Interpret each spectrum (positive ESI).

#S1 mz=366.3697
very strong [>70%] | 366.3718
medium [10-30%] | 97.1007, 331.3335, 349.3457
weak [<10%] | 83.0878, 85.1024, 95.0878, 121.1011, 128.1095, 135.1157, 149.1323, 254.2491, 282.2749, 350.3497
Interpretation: Fragment formulas: 349.3457 C24H45O+, 331.3335 C24H43+, 149.1323 C11H17+, 135.1157 C10H15+, 121.1011 C9H13+, 97.1007 C7H13+. Likely formula C24H47NO ([M+H]+, ion C24H48NO+). Likely class: Fatty Acyls. Estimated probability 0.95. RT 847 s.

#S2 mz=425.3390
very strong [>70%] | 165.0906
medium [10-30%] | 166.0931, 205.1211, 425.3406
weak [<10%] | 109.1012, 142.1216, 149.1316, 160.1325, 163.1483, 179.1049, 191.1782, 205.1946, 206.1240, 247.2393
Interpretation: Main product ions: 205.1211 C13H17O2+, 165.0906 C10H13O2+, 163.1483 C12H19+. Ion formula C29H45O2+; adduct and structure open. Likely class: Prenol lipids. Estimated probability 0.99. RT 831 s.

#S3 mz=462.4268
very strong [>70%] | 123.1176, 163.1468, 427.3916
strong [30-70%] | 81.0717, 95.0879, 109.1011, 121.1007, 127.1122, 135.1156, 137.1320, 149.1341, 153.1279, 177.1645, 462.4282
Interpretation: Main product ions: 427.3916 C30H51O+, 123.1176 C9H15+. Likely formula C30H52O2 ([M+NH4]+, ion C30H56NO2+). Likely class: Prenol lipids. Estimated probability 0.90. RT 823 s.

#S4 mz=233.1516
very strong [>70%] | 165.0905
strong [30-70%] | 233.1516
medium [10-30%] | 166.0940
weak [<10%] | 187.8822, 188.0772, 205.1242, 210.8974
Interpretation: Fragments: 205.1242 C13H17O2+, 165.0905 C10H13O2+. Ion formula C15H21O2+; adduct and structure open. Estimated probability 0.98. RT 836 s.
Ranked candidates: Cc1c(C)c2c(c(C)c1O)CCC1(CCC1)O2 as [M+H]+ (0.09); 2-ethenyl-2,5,7,8-tetramethyl-3,4-dihydrochromen-6-ol, C=CC1(C)CCc2c(C)c(O)c(C)c(C)c2O1 as [M+H]+ (0.09); Cc1c(C)c2c(c(C)c1O)CCC(C)(CCO)O2 as [M+H-H2O]+ (0.05); something else (0.77)

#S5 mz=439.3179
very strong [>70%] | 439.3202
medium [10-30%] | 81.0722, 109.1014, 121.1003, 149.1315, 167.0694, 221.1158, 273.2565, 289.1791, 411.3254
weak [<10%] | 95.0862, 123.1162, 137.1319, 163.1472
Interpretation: Fragment formulas: 411.3254 C28H43O2+, 149.1315 C11H17+, 121.1003 C9H13+. Ion formula C29H43O3+; adduct and structure open. Estimated probability 1.00. RT 867 s.
Ranked candidates for C29H42O3 [M+H]+: CC(C)=CCCC(C)=CCCC(C)=CCCC1(C)CCc2c(C=O)c(O)c(C)c(C)c2O1 (0.17); CC(C)=CCCC(C)=CCCC(C)=CCCC1(C)CCc2c(C)c(OC=O)cc(C)c2O1 (0.03); CC(C)=CCCC(C)=CCCC(C)=CCCC1(C)CCc2c(C)c(O)c(C=O)c(C)c2O1 (0.03); something else (0.77)

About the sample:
Organism: Euphorbia milii
Acquired on: Maxis II q-TOF
Preparation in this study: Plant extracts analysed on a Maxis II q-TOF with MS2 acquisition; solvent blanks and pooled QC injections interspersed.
Study design: Untargeted LC-MS/MS profiling of various Euphorbia species and plant parts (stems, trunks, pools) with QC and solvent blank runs. The design compares species, with no intervention.
Material: stem
Data set: Various plant parts
